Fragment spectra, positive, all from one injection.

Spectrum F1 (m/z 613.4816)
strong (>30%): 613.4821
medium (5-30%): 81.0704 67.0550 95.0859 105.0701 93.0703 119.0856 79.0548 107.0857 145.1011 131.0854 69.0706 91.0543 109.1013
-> Likely formula C39H64O5 ([M+H]+, ion C39H65O5+). Collision energy 27.5.
Annotated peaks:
  67.0550 = C5H7+
  69.0706 = C5H9+
  79.0548 = C6H7+
  81.0704 = C6H9+
  91.0543 = C7H7+
  93.0703 = C7H9+
  95.0859 = C7H11+
  105.0701 = C8H9+
  107.0857 = C8H11+
  109.1013 = C8H13+
  119.0856 = C9H11+
  131.0854 = C10H11+
  145.1011 = C11H13+
  613.4821 = C39H65O5+ precursor

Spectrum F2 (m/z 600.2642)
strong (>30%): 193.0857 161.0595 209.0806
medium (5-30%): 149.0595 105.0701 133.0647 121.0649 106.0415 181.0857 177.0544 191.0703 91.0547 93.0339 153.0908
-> Likely formula C28H38O13 ([M+NH4]+, ion C28H42NO13+). Collision energy 27.5.
Annotated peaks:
  91.0547 = C7H7+
  93.0339 = C6H5O+
  105.0701 = C8H9+
  106.0415 = C7H6O+•
  121.0649 = C8H9O+
  133.0647 = C9H9O+
  149.0595 = C9H9O2+
  153.0908 = C9H13O2+
  161.0595 = C10H9O2+
  177.0544 = C10H9O3+
  181.0857 = C10H13O3+
  191.0703 = C11H11O3+
  193.0857 = C11H13O3+
  209.0806 = C11H13O4+

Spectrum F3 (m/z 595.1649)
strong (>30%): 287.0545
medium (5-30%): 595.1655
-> Cyanidin-3-O-rutinoside, C27H31O15, [M]+, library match (level 2). SMILES CC1OC(OCC2OC(Oc3cc4c(O)cc(O)cc4[o+]c3-c3ccc(O)c(O)c3)C(O)C(O)C2O)C(O)C(O)C1O Regioisomers cannot be ruled out by MS2. Compound class: Flavonoids. Collision energy 27.5.
Annotated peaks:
  287.0545 = C15H11O6+
  595.1655 = C27H31O15+ precursor

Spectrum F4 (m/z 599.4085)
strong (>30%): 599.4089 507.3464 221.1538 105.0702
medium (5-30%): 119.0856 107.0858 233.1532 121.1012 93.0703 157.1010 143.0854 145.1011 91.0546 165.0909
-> Ion formula C40H55O4+; adduct and structure open. Class: Prenol lipids. Collision energy 27.5.
Annotated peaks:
  91.0546 = C7H7+
  93.0703 = C7H9+
  105.0702 = C8H9+
  107.0858 = C8H11+
  119.0856 = C9H11+
  121.1012 = C9H13+
  143.0854 = C11H11+
  145.1011 = C11H13+
  157.1010 = C12H13+
  165.0909 = C10H13O2+
  221.1538 = C14H21O2+
  233.1532 = C15H21O2+
  507.3464 = C33H47O4+
  599.4089 = C40H55O4+ precursor

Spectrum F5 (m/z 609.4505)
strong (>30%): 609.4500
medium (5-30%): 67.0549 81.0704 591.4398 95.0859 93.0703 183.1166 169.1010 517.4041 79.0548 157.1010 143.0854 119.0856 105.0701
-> Ion formula C39H61O5+; adduct and structure open. Collision energy 27.5.
Annotated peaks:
  67.0549 = C5H7+
  79.0548 = C6H7+
  81.0704 = C6H9+
  93.0703 = C7H9+
  95.0859 = C7H11+
  105.0701 = C8H9+
  119.0856 = C9H11+
  143.0854 = C11H11+
  157.1010 = C12H13+
  169.1010 = C13H13+
  183.1166 = C14H15+
  517.4041 = C36H53O2+
  591.4398 = C39H59O4+
  609.4500 = C39H61O5+ precursor

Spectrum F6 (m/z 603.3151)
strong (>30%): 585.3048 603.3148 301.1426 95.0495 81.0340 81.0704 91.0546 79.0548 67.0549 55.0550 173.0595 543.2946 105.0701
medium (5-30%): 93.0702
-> Best ion formula, uncertain: C33H47O10+. Collision energy 27.5.
Annotated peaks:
  55.0550 = C4H7+
  67.0549 = C5H7+
  79.0548 = C6H7+
  81.0340 = C5H5O+
  81.0704 = C6H9+
  91.0546 = C7H7+
  93.0702 = C7H9+
  95.0495 = C6H7O+
  105.0701 = C8H9+
  173.0595 = C11H9O2+
  301.1426 = C18H21O4+
  543.2946 = C31H43O8+
  585.3048 = C33H45O9+
  603.3148 = C33H47O10+ precursor

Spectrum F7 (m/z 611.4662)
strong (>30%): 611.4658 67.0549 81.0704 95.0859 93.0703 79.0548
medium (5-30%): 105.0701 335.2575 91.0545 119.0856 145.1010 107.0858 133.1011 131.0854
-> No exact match. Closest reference: DG 36:6 ([M+H]+ 613.4827), shifted by -2.0157 (-H2). So [M+H]+ of C39H62O5. Suggests two fewer hydrogens (one more ring or double bond). The link is tentative. Collision energy 27.5.
Annotated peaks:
  67.0549 = C5H7+
  79.0548 = C6H7+
  81.0704 = C6H9+
  91.0545 = C7H7+
  93.0703 = C7H9+
  95.0859 = C7H11+
  105.0701 = C8H9+
  107.0858 = C8H11+
  119.0856 = C9H11+
  131.0854 = C10H11+
  133.1011 = C10H13+
  145.1010 = C11H13+
  335.2575 = C21H35O3+
  611.4658 = C39H63O5+ precursor

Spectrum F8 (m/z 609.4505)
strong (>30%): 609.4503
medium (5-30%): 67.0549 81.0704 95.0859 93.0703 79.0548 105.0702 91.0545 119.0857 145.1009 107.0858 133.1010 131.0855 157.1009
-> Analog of DG 36:6; mass difference -4.0313, -H4. Likely C39H60O5, observed as [M+H]+. Treat the relationship as a lead only. Collision energy 27.5.
Annotated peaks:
  67.0549 = C5H7+
  79.0548 = C6H7+
  81.0704 = C6H9+
  91.0545 = C7H7+
  93.0703 = C7H9+
  95.0859 = C7H11+
  105.0702 = C8H9+
  107.0858 = C8H11+
  119.0857 = C9H11+
  131.0855 = C10H11+
  133.1010 = C10H13+
  145.1009 = C11H13+
  157.1009 = C12H13+
  609.4503 = C39H61O5+ precursor

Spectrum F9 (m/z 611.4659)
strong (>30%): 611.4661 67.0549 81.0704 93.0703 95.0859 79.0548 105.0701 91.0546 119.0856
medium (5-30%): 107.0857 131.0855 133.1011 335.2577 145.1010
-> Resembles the [M+H]+ spectrum of DG 36:6 (m/z 613.4827); the precursor differs by -H2. Formula C39H62O5, [M+H]+. Most simply two fewer hydrogens (one more ring or double bond), position undetermined. The formula is firmer than the structure. Collision energy 27.5.
Annotated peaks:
  67.0549 = C5H7+
  79.0548 = C6H7+
  81.0704 = C6H9+
  91.0546 = C7H7+
  93.0703 = C7H9+
  95.0859 = C7H11+
  105.0701 = C8H9+
  107.0857 = C8H11+
  119.0856 = C9H11+
  131.0855 = C10H11+
  133.1011 = C10H13+
  145.1010 = C11H13+
  335.2577 = C21H35O3+
  611.4661 = C39H63O5+ precursor

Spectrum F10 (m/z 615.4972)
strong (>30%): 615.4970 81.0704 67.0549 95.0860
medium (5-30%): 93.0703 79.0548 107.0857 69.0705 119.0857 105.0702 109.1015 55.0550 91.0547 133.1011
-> Likely formula C39H66O5 ([M+H]+, ion C39H67O5+). Class: Glycerolipids. Collision energy 27.5.
Annotated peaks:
  55.0550 = C4H7+
  67.0549 = C5H7+
  69.0705 = C5H9+
  79.0548 = C6H7+
  81.0704 = C6H9+
  91.0547 = C7H7+
  93.0703 = C7H9+
  95.0860 = C7H11+
  105.0702 = C8H9+
  107.0857 = C8H11+
  109.1015 = C8H13+
  119.0857 = C9H11+
  133.1011 = C10H13+
  615.4970 = C39H67O5+ precursor

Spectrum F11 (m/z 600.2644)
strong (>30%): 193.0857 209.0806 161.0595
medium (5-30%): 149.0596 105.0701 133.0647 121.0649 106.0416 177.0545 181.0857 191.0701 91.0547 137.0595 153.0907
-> Likely formula C28H38O13 ([M+NH4]+, ion C28H42NO13+). Collision energy 27.5.
Annotated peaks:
  91.0547 = C7H7+
  105.0701 = C8H9+
  106.0416 = C7H6O+•
  121.0649 = C8H9O+
  133.0647 = C9H9O+
  137.0595 = C8H9O2+
  149.0596 = C9H9O2+
  153.0907 = C9H13O2+
  161.0595 = C10H9O2+
  177.0545 = C10H9O3+
  181.0857 = C10H13O3+
  191.0701 = C11H11O3+
  193.0857 = C11H13O3+
  209.0806 = C11H13O4+

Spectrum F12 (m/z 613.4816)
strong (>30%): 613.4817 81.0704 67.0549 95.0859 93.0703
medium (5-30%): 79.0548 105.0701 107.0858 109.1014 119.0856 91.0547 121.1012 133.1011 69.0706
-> Likely formula C39H64O5 ([M+H]+, ion C39H65O5+). Class: Glycerolipids. Collision energy 27.5.
Annotated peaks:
  67.0549 = C5H7+
  69.0706 = C5H9+
  79.0548 = C6H7+
  81.0704 = C6H9+
  91.0547 = C7H7+
  93.0703 = C7H9+
  95.0859 = C7H11+
  105.0701 = C8H9+
  107.0858 = C8H11+
  109.1014 = C8H13+
  119.0856 = C9H11+
  121.1012 = C9H13+
  133.1011 = C10H13+
  613.4817 = C39H65O5+ precursor

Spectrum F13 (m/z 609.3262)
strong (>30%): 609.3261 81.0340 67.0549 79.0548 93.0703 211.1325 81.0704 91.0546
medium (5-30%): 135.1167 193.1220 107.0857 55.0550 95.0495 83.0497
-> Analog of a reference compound (C=C1CCC2C(C)(COC3OC(COC(=O)CC(=O)O)C(O)C(O)C3O)CCCC2(C)C1CCC1=CCOC1=O); mass difference +42.0470, +C3H6. That gives C32H48O11 ([M+H]+). The formula is firmer than the structure. Collision energy 27.5.
Annotated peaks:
  55.0550 = C4H7+
  67.0549 = C5H7+
  79.0548 = C6H7+
  81.0340 = C5H5O+
  81.0704 = C6H9+
  83.0497 = C5H7O+
  91.0546 = C7H7+
  93.0703 = C7H9+
  95.0495 = C6H7O+
  107.0857 = C8H11+
  135.1167 = C10H15+
  609.3261 = C32H49O11+ precursor

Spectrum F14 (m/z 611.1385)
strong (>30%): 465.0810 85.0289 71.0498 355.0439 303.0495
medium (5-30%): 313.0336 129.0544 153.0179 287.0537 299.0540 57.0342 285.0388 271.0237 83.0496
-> Likely formula C30H26O14 ([M+H]+, ion C30H27O14+). Collision energy 27.5.
Structure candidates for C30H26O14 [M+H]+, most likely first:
  CC1OC(Oc2c(-c3ccc(O)c(O)c3)oc3c4c(cc(O)c3c2=O)OC(=O)CC4c2ccc(O)c(O)c2)C(O)C(O)C1O (in silico) 13%
  not listed 87%
Annotated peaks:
  57.0342 = C3H5O+
  71.0498 = C4H7O+
  83.0496 = C5H7O+
  85.0289 = C4H5O2+
  129.0544 = C6H9O3+
  153.0179 = C7H5O4+
  285.0388 = C15H9O6+
  303.0495 = C15H11O7+
  313.0336 = C16H9O7+
  355.0439 = C18H11O8+
  465.0810 = C24H17O10+

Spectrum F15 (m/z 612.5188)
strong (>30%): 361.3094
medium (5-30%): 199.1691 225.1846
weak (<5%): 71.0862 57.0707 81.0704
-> Unknown. Collision energy 27.5.

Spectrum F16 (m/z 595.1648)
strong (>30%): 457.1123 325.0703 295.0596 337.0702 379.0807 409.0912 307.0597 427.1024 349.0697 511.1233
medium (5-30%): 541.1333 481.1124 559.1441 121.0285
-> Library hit: Vicenin 2; C27H30O15; [M+H]+; O=c1cc(-c2ccc(O)cc2)oc2c(C3OC(CO)C(O)C(O)C3O)c(O)c(C3OC(CO)C(O)C(O)C3O)c(O)c12. Compound class: Phenylpropanoids and polyketides / Flavonoids. Collision energy 27.5.
Annotated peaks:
  121.0285 = C7H5O2+
  295.0596 = C17H11O5+
  307.0597 = C18H11O5+
  325.0703 = C18H13O6+
  337.0702 = C19H13O6+
  427.1024 = C22H19O9+
  457.1123 = C23H21O10+
  481.1124 = C25H21O10+
  511.1233 = C26H23O11+
  541.1333 = C27H25O12+
  559.1441 = C27H27O13+

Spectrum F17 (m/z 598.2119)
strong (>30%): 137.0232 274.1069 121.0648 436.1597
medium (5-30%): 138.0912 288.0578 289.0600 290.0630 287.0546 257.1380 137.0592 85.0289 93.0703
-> Likely formula C27H35NO14 ([M+H]+, ion C27H36NO14+). Collision energy 27.5.
Annotated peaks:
  85.0289 = C4H5O2+
  93.0703 = C7H9+
  121.0648 = C8H9O+
  137.0232 = C7H5O3+
  137.0592 = C8H9O2+
  138.0912 = C8H12NO+
  257.1380 = C13H21O5+
  274.1069 = C15H16NO4+
  287.0546 = C15H11O6+
  290.0630 = C11H14O9+•
  436.1597 = C21H26NO9+

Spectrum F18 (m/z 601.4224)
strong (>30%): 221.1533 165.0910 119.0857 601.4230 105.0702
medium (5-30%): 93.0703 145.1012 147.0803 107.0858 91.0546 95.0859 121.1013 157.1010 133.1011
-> Ion formula C40H57O4+; adduct and structure open. Class: Prenol lipids. Collision energy 27.5.
Annotated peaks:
  91.0546 = C7H7+
  93.0703 = C7H9+
  95.0859 = C7H11+
  105.0702 = C8H9+
  107.0858 = C8H11+
  119.0857 = C9H11+
  121.1013 = C9H13+
  133.1011 = C10H13+
  145.1012 = C11H13+
  147.0803 = C10H11O+
  157.1010 = C12H13+
  165.0910 = C10H13O2+
  221.1533 = C14H21O2+
  601.4230 = C40H57O4+ precursor

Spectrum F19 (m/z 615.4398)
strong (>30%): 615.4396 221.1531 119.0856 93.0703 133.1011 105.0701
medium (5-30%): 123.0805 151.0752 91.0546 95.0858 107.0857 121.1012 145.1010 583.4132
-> Best ion formula, uncertain: C41H59O4+. Collision energy 27.5.
Annotated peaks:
  91.0546 = C7H7+
  93.0703 = C7H9+
  95.0858 = C7H11+
  105.0701 = C8H9+
  107.0857 = C8H11+
  119.0856 = C9H11+
  121.1012 = C9H13+
  123.0805 = C8H11O+
  133.1011 = C10H13+
  145.1010 = C11H13+
  151.0752 = C9H11O2+
  221.1531 = C14H21O2+
  583.4132 = C40H55O3+
  615.4396 = C41H59O4+ precursor

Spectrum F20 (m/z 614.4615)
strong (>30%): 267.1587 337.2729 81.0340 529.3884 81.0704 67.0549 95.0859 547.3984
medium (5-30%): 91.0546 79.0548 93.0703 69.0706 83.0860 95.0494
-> Likely formula C34H60O8 ([M+NH4]+, ion C34H64NO8+). Collision energy 27.5.
Annotated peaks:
  67.0549 = C5H7+
  69.0706 = C5H9+
  79.0548 = C6H7+
  81.0340 = C5H5O+
  81.0704 = C6H9+
  83.0860 = C6H11+
  91.0546 = C7H7+
  93.0703 = C7H9+
  95.0494 = C6H7O+
  95.0859 = C7H11+
  267.1587 = C15H23O4+
  337.2729 = C21H37O3+
  529.3884 = C33H53O5+
  547.3984 = C33H55O6+

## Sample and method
Study organism: Houttuynia cordata
Acquired on: Q Exactive
Title: Reference metabolome of Houttuynia cordata, several tissues, redundant spectra removed
